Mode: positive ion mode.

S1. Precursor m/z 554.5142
m/z 56.050 (4.1) C3H6N+
m/z 57.070 (4.6) C4H9+
m/z 60.045 (100.0) C2H6NO+
m/z 69.070 (6.9) C5H9+
m/z 86.060 (5.1) C4H8NO+
m/z 93.070 (4.2) C7H9+
m/z 95.085 (6.5) C7H11+
m/z 121.101 (4.1) C9H13+
m/z 252.268 (8.4) C17H34N+
m/z 264.269 (42.0) C18H34N+
m/z 265.253 (13.7) C18H33O+
m/z 270.279 (5.4) C17H36NO+
m/z 282.279 (74.0) C18H36NO+
m/z 300.290 (20.6) C18H38NO2+
m/z 536.499 (6.1)
m/z 554.517 (48.4) C34H68NO4+ (precursor)
-> The ion is C34H68NO4+. Retention 553 s.

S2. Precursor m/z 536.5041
m/z 55.055 (4.4) C4H7+
m/z 95.085 (6.7) C7H11+
m/z 135.156 (5.8)
m/z 252.269 (23.4) C17H34N+
m/z 264.269 (100.0) C18H34N+
m/z 265.272 (7.3)
m/z 282.279 (32.0) C18H36NO+
m/z 358.671 (5.6)
-> Head-group and chain ions give ceramide: Cer 18:1;O2/16:1, C34H65NO3, [M+H]+. Retention 556 s.

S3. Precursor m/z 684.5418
m/z 238.253 (15.8) C16H32N+
m/z 250.253 (100.0) C17H32N+
m/z 251.257 (10.9)
m/z 264.268 (5.3) C18H34N+
m/z 268.267 (4.4)
m/z 504.477 (10.2) C33H62NO2+
-> Likely formula C39H73NO8 ([M+H]+, ion C39H74NO8+). Class: Sphingolipids. Retention 558 s.

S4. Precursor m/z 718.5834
m/z 57.070 (15.7) C4H9+
m/z 59.050 (5.0) C3H7O+
m/z 60.045 (100.0) C2H6NO+
m/z 81.070 (4.5) C6H9+
m/z 83.086 (5.1) C6H11+
m/z 95.086 (14.3) C7H11+
m/z 252.268 (4.5) C17H34N+
m/z 256.264 (18.2) C16H34NO+
m/z 264.268 (41.8) C18H34N+
m/z 265.253 (6.6) C18H33O+
m/z 282.279 (73.1) C18H36NO+
m/z 300.290 (44.4) C18H38NO2+
m/z 318.299 (11.6)
m/z 520.508 (6.3) C34H66NO2+
m/z 538.519 (85.0) C34H68NO3+
m/z 539.523 (11.7)
m/z 556.535 (21.4)
-> Likely formula C40H79NO9 ([M+H]+, ion C40H80NO9+). Class: Fatty Acyls. Retention 562 s.

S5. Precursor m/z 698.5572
m/z 252.269 (13.7) C17H34N+
m/z 264.269 (100.0) C18H34N+
m/z 265.272 (8.8)
m/z 282.279 (4.4) C18H36NO+
m/z 518.493 (10.5) C34H64NO2+
-> Lipid: HexCer 18:1;O2/16:1 (C40H75NO8, [M+H]+). Double-bond positions are not determined. Retention 571 s.

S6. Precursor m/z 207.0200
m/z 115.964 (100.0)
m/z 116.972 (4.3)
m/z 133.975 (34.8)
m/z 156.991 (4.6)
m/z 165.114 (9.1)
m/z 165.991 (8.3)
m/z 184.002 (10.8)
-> No annotation. Retention 577 s.

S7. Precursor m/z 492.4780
m/z 82.066 (7.6) C5H8N+
m/z 224.238 (8.7) C15H30N+
m/z 236.238 (100.0) C16H30N+
m/z 237.241 (7.0)
m/z 254.248 (10.2) C16H32NO+
m/z 264.269 (31.2) C18H34N+
-> Level 3: Cer 32:1;O2 | C32H63NO3 | [M+H-H2O]+. Retention 594 s.

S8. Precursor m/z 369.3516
m/z 69.070 (28.6) C5H9+
m/z 71.086 (19.2) C5H11+
m/z 81.070 (47.4) C6H9+
m/z 83.086 (30.3) C6H11+
m/z 95.086 (56.3) C7H11+
m/z 97.101 (20.3) C7H13+
m/z 105.070 (20.5) C8H9+
m/z 107.086 (21.3) C8H11+
m/z 109.101 (54.5) C8H13+
m/z 121.101 (21.7) C9H13+
m/z 123.117 (25.3) C9H15+
m/z 133.101 (28.8) C10H13+
m/z 135.117 (51.7) C10H15+
m/z 147.117 (88.7) C11H15+
m/z 149.133 (23.8) C11H17+
m/z 161.133 (67.2) C12H17+
m/z 175.149 (30.6) C13H19+
m/z 369.352 (100.0) C27H45+ (precursor)
-> The ion is C27H45+. Class: Steroids and steroid derivatives. Retention 608 s.

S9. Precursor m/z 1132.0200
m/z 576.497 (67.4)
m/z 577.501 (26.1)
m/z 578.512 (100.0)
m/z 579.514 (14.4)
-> No confident match or formula. Retention 608 s.

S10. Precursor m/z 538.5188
m/z 82.065 (4.4) C5H8N+
m/z 236.236 (4.1)
m/z 252.269 (14.2) C17H34N+
m/z 264.269 (100.0) C18H34N+
m/z 265.271 (6.0)
m/z 282.280 (12.2) C18H36NO+
-> Fragments are those of a ceramide. Mass fits Cer 18:1;O2/16:0, C34H67NO3, as [M+H]+. Retention 626 s.

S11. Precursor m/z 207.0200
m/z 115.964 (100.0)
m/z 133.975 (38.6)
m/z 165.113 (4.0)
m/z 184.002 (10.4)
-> Unassigned. Retention 657 s.

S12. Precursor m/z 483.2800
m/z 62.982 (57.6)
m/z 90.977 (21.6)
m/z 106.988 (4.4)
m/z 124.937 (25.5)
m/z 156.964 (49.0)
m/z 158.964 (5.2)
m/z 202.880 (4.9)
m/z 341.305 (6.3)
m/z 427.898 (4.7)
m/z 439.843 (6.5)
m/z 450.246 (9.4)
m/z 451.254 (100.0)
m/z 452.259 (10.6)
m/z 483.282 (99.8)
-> No annotation. Retention 706 s.

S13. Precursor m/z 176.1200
m/z 94.065 (2.1) C6H8N+ (loss of C4H6N2)
m/z 95.060 (2.1) C5H7N2+ (loss of C5H7N)
m/z 109.076 (2.1) C6H9N2+ (loss of C4H5N)
m/z 118.065 (2.1) C8H8N+ (loss of C2H6N2)
m/z 134.071 (3.4) C7H8N3+ (loss of C3H6)
m/z 135.092 (6.6) C8H11N2+ (loss of C2H3N)
m/z 136.087 (5.3) C7H10N3+ (loss of C3H4)
m/z 136.100 (4.1) C8H12N2+•
m/z 137.095 (1.9) C7H11N3+•
m/z 148.087 (4.8) C8H10N3+ (loss of C2H4)
m/z 148.112 (6.2)
m/z 149.107 (1.8) C9H13N2+ (loss of HCN)
m/z 153.008 (2.4)
m/z 158.071 (3.0)
m/z 159.067 (1.8)
m/z 159.092 (4.3) C10H11N2+ (loss of NH3)
m/z 161.095 (3.0) C9H11N3+•
m/z 176.118 (100.0) C10H14N3+ (precursor)
-> The ion is C10H14N3+. Retention 706 s.

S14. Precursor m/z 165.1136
m/z 59.061 (3.6) C2H7N2+
m/z 66.034 (4.0) C4H4N+ (loss of C4H9N3)
m/z 83.061 (72.8) C4H7N2+ (loss of C4H6N2)
m/z 107.060 (14.4) C6H7N2+ (loss of C2H6N2)
m/z 115.964 (3.4)
m/z 123.092 (6.7) C7H11N2+ (loss of CH2N2)
m/z 123.964 (7.1)
m/z 124.087 (34.0) C6H10N3+ (loss of C2H3N)
m/z 125.071 (4.2)
m/z 125.082 (21.2) C5H9N4+ (loss of C3H4)
m/z 147.092 (7.3)
m/z 148.087 (73.8) C8H10N3+ (loss of NH3)
m/z 149.082 (4.9) C7H9N4+ (loss of CH4)
m/z 165.114 (100.0) C8H13N4+ (precursor)
-> The ion is C8H13N4+. Retention 707 s.

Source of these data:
Sample origin: Mus musculus
Acquired on: Q Exactive
Extract: methanol-water (1:1)
Method: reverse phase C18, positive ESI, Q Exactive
Title: ABX 3D Mouse Plates 1-16
